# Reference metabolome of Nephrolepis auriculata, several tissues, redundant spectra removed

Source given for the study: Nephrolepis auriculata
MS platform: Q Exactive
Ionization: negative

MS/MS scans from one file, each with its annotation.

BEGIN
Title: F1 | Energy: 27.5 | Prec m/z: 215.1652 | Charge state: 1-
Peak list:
61.988   0.066 / 65.003   0.047 [C4HO-] /
122.894   0.230 / 144.009   0.074 /
167.144   0.061 [C11H19O- (CH4O2 lost)] / 169.160   0.910 [C11H21O- (CH2O2 lost)] /
170.163   0.039 / 186.898   0.147 /
215.165   1.000 [precursor]
END
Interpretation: Composition C12H23O3-; not identified further.

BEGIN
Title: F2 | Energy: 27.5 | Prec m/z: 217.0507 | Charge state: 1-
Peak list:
71.014   1.000 [C3H3O2-] / 133.030   0.812 [C8H5O2- (C4H4O2 lost)] /
143.050   0.089 [C10H7O- (C2H2O3 lost)] / 145.030   0.334 [C9H5O2- (C3H4O2 lost)] /
146.037   0.406 [C9H6O2-•] / 158.037   0.127 [C10H6O2-•] /
159.045   0.129 [C10H7O2- (C2H2O2 lost)] / 161.061   0.322 [C10H9O2- (C2O2 lost)] /
171.045   0.076 [C11H7O2- (CH2O2 lost)] / 173.061   0.442 [C11H9O2- (CO2 lost)] /
174.032   0.177 [C10H6O3-•] / 187.040   0.076 [C11H7O3- (CH2O lost)] /
189.056   0.662 [C11H9O3- (CO lost)] / 217.051   0.612 [precursor]
END
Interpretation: Composition C12H9O4-; not identified further.

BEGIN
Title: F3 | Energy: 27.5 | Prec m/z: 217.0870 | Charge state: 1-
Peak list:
145.030   0.078 [C9H5O2- (C4H8O lost)] / 158.037   0.063 /
159.045   0.273 [C10H7O2- (C3H6O lost)] / 160.053   0.114 [C10H8O2-•] /
173.061   0.436 [C11H9O2- (C2H4O lost)] / 174.033   0.034 /
174.068   0.093 [C11H10O2-•] / 187.040   0.094 [C11H7O3- (C2H6 lost)] /
187.076   0.044 [C12H11O2- (CH2O lost)] / 188.048   0.785 [C11H8O3-•] /
189.052   0.046 / 189.092   0.071 [C12H13O2- (CO lost)] /
199.076   0.039 [C13H11O2- (H2O lost)] / 217.087   1.000 [precursor]
END
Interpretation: C13H13O3-; most likely C13H14O3 as [M-H]-. No structure assigned.

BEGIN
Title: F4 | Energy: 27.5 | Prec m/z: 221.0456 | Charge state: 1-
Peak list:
75.009   0.593 [C2H3O3-] / 83.014   0.404 [C4H3O2-] /
93.035   0.483 [C6H5O-] / 117.035   0.253 [C8H5O-] /
119.050   0.318 [C8H7O-] / 132.058   0.072 /
133.066   0.783 [C9H9O- (C2O4 lost)] / 145.030   1.000 [C9H5O2- (C2H4O3 lost)] /
147.045   0.307 [C9H7O2- (C2H2O3 lost)] / 149.061   0.299 [C9H9O2- (C2O3 lost)] /
165.056   0.078 [C9H9O3- (C2O2 lost)] / 177.056   0.528 [C10H9O3- (CO2 lost)] /
193.050   0.128 [C10H9O4- (CO lost)] / 221.046   0.258 [precursor]
END
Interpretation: C11H9O5-; most likely C11H10O5 as [M-H]-. No structure assigned.
Chance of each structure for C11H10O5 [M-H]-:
2-[(E)-3-(4-hydroxyphenyl)prop-2-enoyl]oxyacetic acid, O=C(O)COC(=O)C=Cc1ccc(O)cc1 (0.21)
3-[(4-hydroxyphenyl)methyl]-1,4-dioxane-2,5-dione, O=C1COC(=O)C(Cc2ccc(O)cc2)O1 (0.07)
something else (0.72)

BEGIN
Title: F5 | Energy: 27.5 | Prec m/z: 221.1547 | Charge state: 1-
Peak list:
59.014   0.006 [C2H3O2-] / 127.077   0.008 [C7H11O2- (C7H10 lost)] /
145.029   0.010 / 149.061   0.007 [C9H9O2- (C5H12 lost)] /
164.084   0.023 [C10H12O2-•] / 205.124   0.017 [C13H17O2- (CH4 lost)] /
206.126   0.008 / 207.139   0.013 [C13H19O2- (CH2 lost)] /
221.155   1.000 [precursor]
END
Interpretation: Composition C14H21O2-; not identified further. Likely class: Benzene and substituted derivatives.

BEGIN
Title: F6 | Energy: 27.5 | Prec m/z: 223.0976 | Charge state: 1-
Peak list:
59.014   0.641 [C2H3O2-] / 61.988   0.050 /
75.009   0.053 [C2H3O3-] / 107.087   0.084 [C8H11-] /
135.118   0.275 [C10H15- (C2O4 lost)] / 161.097   0.089 [C11H13O- (CH2O3 lost)] /
179.108   1.000 [C11H15O2- (CO2 lost)] / 180.111   0.059
END
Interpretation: C12H15O4-; most likely C12H16O4 as [M-H]-. No structure assigned.

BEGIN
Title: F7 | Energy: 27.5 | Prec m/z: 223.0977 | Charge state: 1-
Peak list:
59.014   0.706 [C2H3O2-] / 107.087   0.064 [C8H11-] /
133.103   0.050 [C10H13- (C2H2O4 lost)] / 135.118   0.329 [C10H15- (C2O4 lost)] /
161.097   0.079 [C11H13O- (CH2O3 lost)] / 179.108   1.000 [C11H15O2- (CO2 lost)] /
180.111   0.058
END
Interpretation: C12H15O4-; most likely C12H16O4 as [M-H]-. No structure assigned.

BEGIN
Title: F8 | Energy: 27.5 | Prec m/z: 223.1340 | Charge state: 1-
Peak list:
57.034   0.017 [C3H5O-] / 59.014   0.051 [C2H3O2-] /
69.035   0.081 [C4H5O-] / 71.050   0.017 [C4H7O-] /
83.050   0.016 [C5H7O-] / 109.066   0.025 [C7H9O-] /
149.097   0.025 [C10H13O- (C3H6O2 lost)] / 167.108   0.084 [C10H15O2- (C3H4O lost)] /
179.108   0.043 [C11H15O2- (C2H4O lost)] / 179.144   0.097 [C12H19O- (CO2 lost)] /
195.139   0.270 [C12H19O2- (CO lost)] / 205.123   0.241 [C13H17O2- (H2O lost)] /
206.126   0.016 / 223.134   1.000 [precursor]
END
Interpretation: Composition C13H19O3-; not identified further. Likely class: Fatty Acyls.

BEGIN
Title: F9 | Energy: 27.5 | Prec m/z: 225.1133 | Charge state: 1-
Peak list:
59.014   0.120 [C2H3O2-] / 109.066   0.056 [C7H9O-] /
163.113   0.110 [C11H15O- (CH2O3 lost)] / 181.123   1.000 [C11H17O2- (CO2 lost)] /
182.127   0.053 / 207.103   0.063 [C12H15O3- (H2O lost)] /
225.113   0.368 [precursor]
END
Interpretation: C12H17O4-; most likely C12H18O4 as [M-H]-. No structure assigned.

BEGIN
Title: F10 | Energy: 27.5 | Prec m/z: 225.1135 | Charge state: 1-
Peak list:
59.014   0.076 [C2H3O2-] / 163.113   0.051 [C11H15O- (CH2O3 lost)] /
181.123   1.000 [C11H17O2- (CO2 lost)] / 182.127   0.047 /
225.113   0.049 [precursor]
END
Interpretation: C12H17O4-; most likely C12H18O4 as [M-H]-. No structure assigned.

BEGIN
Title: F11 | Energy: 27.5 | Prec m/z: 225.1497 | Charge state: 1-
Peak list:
59.014   0.049 [C2H3O2-] / 61.988   0.203 /
69.927   0.024 / 83.050   0.012 [C5H7O-] /
93.035   0.050 [C6H5O-] / 136.988   0.013 /
163.113   0.014 [C11H15O- (C2H6O2 lost)] / 181.123   0.020 [C11H17O2- (C2H4O lost)] /
195.139   0.094 [C12H19O2- (CH2O lost)] / 197.155   0.048 [C12H21O2- (CO lost)] /
207.103   0.014 / 207.139   0.242 [C13H19O2- (H2O lost)] /
208.143   0.016 / 225.150   1.000 [precursor]
END
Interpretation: Composition C13H21O3-; not identified further.

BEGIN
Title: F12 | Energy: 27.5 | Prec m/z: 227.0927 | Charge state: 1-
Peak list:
72.993   1.000 [C2HO3-] / 152.084   0.043 /
165.092   0.051 [C10H13O2- (CH2O3 lost)] / 227.092   0.353 [precursor]
END
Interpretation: C11H15O5-; most likely C11H16O5 as [M-H]-. No structure assigned.
Chance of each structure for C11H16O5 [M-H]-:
CC1=CC(=O)CC(C)(C)C1(O)C(O)C(=O)O (in silico) (0.15)
something else (0.85)

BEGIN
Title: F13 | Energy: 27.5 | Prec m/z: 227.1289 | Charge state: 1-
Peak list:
83.050   0.063 [C5H7O-] / 84.022   0.040 /
163.113   0.059 [C11H15O- (CH2O2 + H2O lost)] / 165.129   0.041 [C11H17O- (CH2O3 lost)] /
209.118   1.000 [C12H17O3- (H2O lost)] / 210.121   0.048 /
227.129   0.060 [precursor]
END
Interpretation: C12H19O4-; most likely C12H20O4 as [M-H]-. No structure assigned.

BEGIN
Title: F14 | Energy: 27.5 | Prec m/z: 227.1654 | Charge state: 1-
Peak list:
57.035   0.008 [C3H5O-] / 61.988   0.007 /
67.019   0.005 [C4H3O-] / 95.014   0.005 [C5H3O2-] /
99.926   0.009 / 111.009   0.009 /
154.999   0.005 / 165.128   0.009 [C11H17O- (C2H6O2 lost)] /
167.144   0.015 [C11H19O- (C2H4O2 lost)] / 183.139   0.024 [C11H19O2- (C2H4O lost)] /
183.175   0.009 [C12H23O- (CO2 lost)] / 209.118   0.013 /
227.165   1.000 [precursor]
END
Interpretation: Composition C13H23O3-; not identified further.

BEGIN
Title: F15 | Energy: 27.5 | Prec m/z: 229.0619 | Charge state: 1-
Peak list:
72.009   0.202 [C2H2NO2-] / 100.004   0.415 [C3H2NO3-] /
116.051   0.054 [C8H6N-] / 130.066   0.150 [C9H8N- (C3HNO3 lost)] /
142.066   1.000 [C10H8N- (C2HNO3 lost)] / 143.070   0.042 /
185.073   0.047 [C11H9N2O- (CO2 lost)] / 186.056   0.319 [C11H8NO2- (HNCO lost)] /
229.062   0.142 [precursor]
END
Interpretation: C12H9N2O3-; most likely C12H10N2O3 as [M-H]-. No structure assigned. Likely class: Indoles and derivatives.
Chance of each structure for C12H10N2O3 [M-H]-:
3-(1H-indol-3-yl)-2-isocyanatopropanoic acid, O=C=NC(Cc1c[nH]c2ccccc12)C(=O)O (0.48)
O=c1[nH]c(Cc2c[nH]c3ccccc23)c(O)o1 (in silico) (0.03)
5-hydroxy-4-(1H-indol-2-ylmethyl)-3H-1,3-oxazol-2-one, O=c1[nH]c(Cc2cc3ccccc3[nH]2)c(O)o1 (0.03)
something else (0.46)

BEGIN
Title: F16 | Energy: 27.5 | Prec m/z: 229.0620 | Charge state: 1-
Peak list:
72.009   0.193 [C2H2NO2-] / 100.004   0.463 [C3H2NO3-] /
116.051   0.055 [C8H6N-] / 130.066   0.158 [C9H8N- (C3HNO3 lost)] /
142.066   1.000 [C10H8N- (C2HNO3 lost)] / 143.070   0.041 /
185.072   0.042 [C11H9N2O- (CO2 lost)] / 186.056   0.298 [C11H8NO2- (HNCO lost)] /
229.062   0.151 [precursor]
END
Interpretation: C12H9N2O3-; most likely C12H10N2O3 as [M-H]-. No structure assigned. Likely class: Indoles and derivatives.
Chance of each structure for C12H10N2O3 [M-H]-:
3-(1H-indol-3-yl)-2-isocyanatopropanoic acid, O=C=NC(Cc1c[nH]c2ccccc12)C(=O)O (0.48)
O=c1[nH]c(Cc2c[nH]c3ccccc23)c(O)o1 (in silico) (0.03)
5-hydroxy-4-(1H-indol-2-ylmethyl)-3H-1,3-oxazol-2-one, O=c1[nH]c(Cc2cc3ccccc3[nH]2)c(O)o1 (0.03)
something else (0.46)

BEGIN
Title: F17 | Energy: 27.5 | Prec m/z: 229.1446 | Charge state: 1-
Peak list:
167.144   0.372 [C11H19O- (CH2O3 lost)] / 211.134   0.461 [C12H19O3- (H2O lost)] /
212.137   0.022 / 229.144   1.000 [precursor]
END
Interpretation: [M-H]-, C12H22O4, O=C(O)CCCCCCCCCCC(=O)O, Dodecanedioic acid [level 2] Branching and double-bond position are not determined by this spectrum. Belongs to Fatty Acyls.

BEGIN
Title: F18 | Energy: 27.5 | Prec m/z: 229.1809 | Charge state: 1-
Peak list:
57.034   0.007 [C3H5O-] / 59.014   0.007 [C2H3O2-] /
65.003   0.009 [C4HO-] / 125.025   0.016 /
183.175   0.052 [C12H23O- (CH2O2 lost)] / 211.170   0.023 [C13H23O2- (H2O lost)] /
227.165   0.008 / 229.181   1.000 [precursor]
END
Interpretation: Composition C13H25O3-; not identified further.

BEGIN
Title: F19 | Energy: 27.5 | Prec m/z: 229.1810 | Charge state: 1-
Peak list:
181.160   0.043 [C12H21O- (CH4O2 lost)] / 183.175   0.761 [C12H23O- (CH2O2 lost)] /
184.179   0.044 / 229.181   1.000 [precursor]
END
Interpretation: Composition C13H25O3-; not identified further. Likely class: Fatty Acyls.

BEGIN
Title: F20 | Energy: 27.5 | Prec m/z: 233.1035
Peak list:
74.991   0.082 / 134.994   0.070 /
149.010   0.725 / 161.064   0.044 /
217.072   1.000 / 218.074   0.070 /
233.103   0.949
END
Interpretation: Unassigned.

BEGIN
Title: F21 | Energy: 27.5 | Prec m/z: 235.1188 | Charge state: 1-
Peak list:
55.019   0.093 [C3H3O-] / 59.014   0.670 [C2H3O2-] /
71.014   0.760 [C3H3O2-] / 72.993   0.097 [C2HO3-] /
73.030   0.353 [C3H5O2-] / 83.014   0.211 [C4H3O2-] /
85.030   0.493 [C4H5O2-] / 99.009   0.151 [C4H3O3-] /
101.024   1.000 [C4H5O3-] / 113.025   0.326 [C5H5O3-] /
159.030   0.076 / 161.025   0.224 /
161.045   0.132 [C6H9O5- (C4H10O lost)] / 235.118   0.190 [precursor]
END
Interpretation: C10H19O6-; most likely C10H20O6 as [M-H]-. No structure assigned. Likely class: Organooxygen compounds.
Chance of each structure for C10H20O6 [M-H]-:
2-(hydroxymethyl)-6-(2-methylpropoxy)oxane-3,4,5-triol, CC(C)COC1OC(CO)C(O)C(O)C1O (0.08)
Butyl-a-glucopyranoside, CCCCOC1OC(CO)C(O)C(O)C1O (0.05)
2,5-bis(hydroxymethyl)-2-(2-methylpropoxy)oxolane-3,4-diol, CC(C)COC1(CO)OC(CO)C(O)C1O (0.03)
something else (0.84)

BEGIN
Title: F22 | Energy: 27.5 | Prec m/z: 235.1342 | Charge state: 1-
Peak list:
147.045   0.056 [C9H7O2- (C5H12O lost)] / 157.102   0.158 [C12H13- (C2H6O3 lost)] /
161.025   0.092 / 173.134   1.000 [C13H17- (CH2O3 lost)] /
174.138   0.051 / 235.134   0.936 [precursor]
END
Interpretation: C14H19O3-; most likely C14H20O3 as [M-H]-. No structure assigned.
Chance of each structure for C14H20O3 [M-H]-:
CC1=C(CO)C(C)CC2CC(C)(C(=O)O)C=C12 (0.25)
4-hydroxy-3-methyl-4-(4-propan-2-ylphenyl)butanoic acid, CC(C)c1ccc(C(O)C(C)CC(=O)O)cc1 (0.04)
O=C(O)C(=CC1CCC2C3CCC(C3)C12)CO (in silico) (0.03)
something else (0.68)

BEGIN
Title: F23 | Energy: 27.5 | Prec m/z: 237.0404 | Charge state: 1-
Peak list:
75.009   0.490 [C2H3O3-] / 133.030   0.229 [C8H5O2-] /
161.025   1.000 [C9H5O3- (C2H4O3 lost)]
END
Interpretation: Composition C11H9O6-; not identified further. Likely class: Cinnamic acids and derivatives.

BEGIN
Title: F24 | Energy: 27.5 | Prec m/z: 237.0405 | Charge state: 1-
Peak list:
75.009   0.424 [C2H3O3-] / 133.030   0.196 [C8H5O2-] /
149.061   0.088 [C9H9O2- (C2O4 lost)] / 161.025   1.000 [C9H5O3- (C2H4O3 lost)] /
162.028   0.053 / 237.041   0.045 [precursor]
END
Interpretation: Composition C11H9O6-; not identified further. Likely class: Cinnamic acids and derivatives.

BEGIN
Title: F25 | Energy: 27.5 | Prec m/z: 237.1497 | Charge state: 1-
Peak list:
75.009   0.122 [C2H3O3-] / 133.030   0.054 /
161.025   0.261 / 193.160   1.000 [C13H21O- (CO2 lost)] /
194.163   0.053 / 195.139   0.147 [C12H19O2- (C2H2O lost)] /
237.150   0.338 [precursor]
END
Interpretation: Composition C14H21O3-; not identified further. Likely class: Pyrans.

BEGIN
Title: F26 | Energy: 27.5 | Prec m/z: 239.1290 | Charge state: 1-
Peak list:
101.061   0.071 [C5H9O2-] / 109.066   0.052 [C7H9O-] /
111.082   0.058 [C7H11O-] / 139.040   0.141 [C7H7O3-] /
154.064   0.324 [C8H10O3-•] / 167.144   0.089 [C11H19O- (C2O3 lost)] /
179.108   0.049 [C11H15O2- (C2H4O2 lost)] / 195.139   1.000 [C12H19O2- (CO2 lost)] /
196.143   0.041 / 239.129   0.063 [precursor]
END
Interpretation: C13H19O4-; most likely C13H20O4 as [M-H]-. No structure assigned.
Chance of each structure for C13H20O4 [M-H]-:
CC(C)CC(=O)C1=C(O)C(CC(C)C)OC1=O (0.07)
CC(C)(C)C(=O)C1(O)OC(=O)C=C1C(C)(C)C (in silico) (0.07)
something else (0.86)

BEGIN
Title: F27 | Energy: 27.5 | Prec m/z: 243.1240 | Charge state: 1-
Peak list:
71.050   0.034 [C4H7O-] / 97.029   0.048 [C5H5O2-] /
99.009   0.154 [C4H3O3-] / 125.097   0.059 [C8H13O-] /
163.113   0.065 [C11H15O- (CH4O4 lost)] / 181.124   0.173 [C11H17O2- (CH2O3 lost)] /
199.134   0.105 [C11H19O3- (CO2 lost)] / 207.103   0.347 [C12H15O3- (2 H2O lost)] /
225.113   0.664 [C12H17O4- (H2O lost)] / 226.117   0.046 /
243.124   1.000 [precursor]
END
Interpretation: C12H20O5, seen as [M-H]-. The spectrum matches 4-Oxododecanedioic acid, O=C(O)CCCCCCCC(=O)CCC(=O)O (MSI level 2). Lipid shorthand: FA 12:2;O3. Regioisomers cannot be ruled out by MS2. (Organic acids and derivatives > Keto acids and derivatives)

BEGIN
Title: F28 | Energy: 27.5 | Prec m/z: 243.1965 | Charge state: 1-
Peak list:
195.176   0.049 [C13H23O- (CH4O2 lost)] / 197.191   0.730 [C13H25O- (CH2O2 lost)] /
198.194   0.039 / 243.196   1.000 [precursor]
END
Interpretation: Composition C14H27O3-; not identified further. Likely class: Fatty Acyls.

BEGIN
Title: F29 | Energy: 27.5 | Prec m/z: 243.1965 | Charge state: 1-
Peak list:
59.014   0.006 [C2H3O2-] / 61.988   0.030 /
111.009   0.006 / 195.175   0.006 [C13H23O- (CH4O2 lost)] /
197.191   0.047 [C13H25O- (CH2O2 lost)] / 225.186   0.018 [C14H25O2- (H2O lost)] /
241.181   0.009 / 243.196   1.000 [precursor]
END
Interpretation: Composition C14H27O3-; not identified further. Likely class: Fatty Acyls.

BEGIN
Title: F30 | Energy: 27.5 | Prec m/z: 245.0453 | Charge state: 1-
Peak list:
131.050   0.069 [C9H7O-] / 158.037   0.045 /
159.045   1.000 [C10H7O2- (C3H2O3 lost)] / 160.048   0.043 /
201.056   0.338 [C12H9O3- (CO2 lost)] / 245.045   0.158 [precursor]
END
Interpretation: C13H9O5-; most likely C13H10O5 as [M-H]-. No structure assigned. Likely class: Phenols.
Chance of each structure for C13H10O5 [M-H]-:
hispidin, O=c1cc(O)cc(C=Cc2ccc(O)c(O)c2)o1 (0.22)
something else (0.78)

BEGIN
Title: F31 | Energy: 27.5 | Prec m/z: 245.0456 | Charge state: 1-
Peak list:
130.043   0.042 / 131.050   0.064 [C9H7O-] /
143.050   0.046 [C10H7O-] / 158.037   0.040 /
159.045   1.000 [C10H7O2- (C3H2O3 lost)] / 160.048   0.048 /
173.061   0.051 [C11H9O2- (C2O3 lost)] / 201.056   0.337 [C12H9O3- (CO2 lost)] /
245.046   0.220 [precursor]
END
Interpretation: C13H9O5-; most likely C13H10O5 as [M-H]-. No structure assigned. Likely class: Phenols.
Chance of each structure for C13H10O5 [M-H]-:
hispidin, O=c1cc(O)cc(C=Cc2ccc(O)c(O)c2)o1 (0.22)
something else (0.78)

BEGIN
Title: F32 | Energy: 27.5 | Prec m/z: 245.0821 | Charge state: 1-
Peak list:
71.014   0.109 [C3H3O2-] / 159.045   0.255 [C10H7O2- (C4H6O2 lost)] /
172.053   0.132 [C11H8O2-•] / 173.061   0.177 [C11H9O2- (C3H4O2 lost)] /
175.077   0.070 [C11H11O2- (C3H2O2 lost)] / 187.040   0.073 [C11H7O3- (C3H6O lost)] /
187.077   0.145 [C12H11O2- (C2H2O2 lost)] / 188.048   0.066 [C11H8O3-•] /
201.092   0.120 [C13H13O2- (CO2 lost)] / 215.071   0.062 [C13H11O3- (CH2O lost)] /
216.043   0.254 [C12H8O4-•] / 216.077   0.059 /
217.087   0.104 [C13H13O3- (CO lost)] / 245.082   1.000 [precursor]
END
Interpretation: Composition C14H13O4-; not identified further.

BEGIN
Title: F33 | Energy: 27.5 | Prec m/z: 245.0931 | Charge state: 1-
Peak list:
58.030   0.225 [C2H4NO-] / 70.030   0.166 [C3H4NO-] /
72.009   0.046 [C2H2NO2-] / 74.025   1.000 [C2H4NO2- glycinate] /
98.025   0.223 [C4H4NO2-] / 116.036   0.250 [C4H6NO3-] /
116.051   0.325 [C8H6N-] / 130.066   0.046 [C9H8N-] /
142.066   0.086 [C10H8N-] / 159.045   0.069 /
159.092   0.047 [C10H11N2- (C3H2O3 lost)] / 201.106   0.060 /
203.083   0.823 [C11H11N2O2- (C2H2O lost)] / 245.094   0.730 [precursor]
END
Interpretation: Putatively N-Acetyltryptophan (C13H14N2O3, [M-H]-): CC(=O)NC(Cc1c[nH]c2ccccc12)C(=O)O A positional isomer or stereoisomer could give the same spectrum. Compound class: Organic acids and derivatives > Carboxylic acids and derivatives.
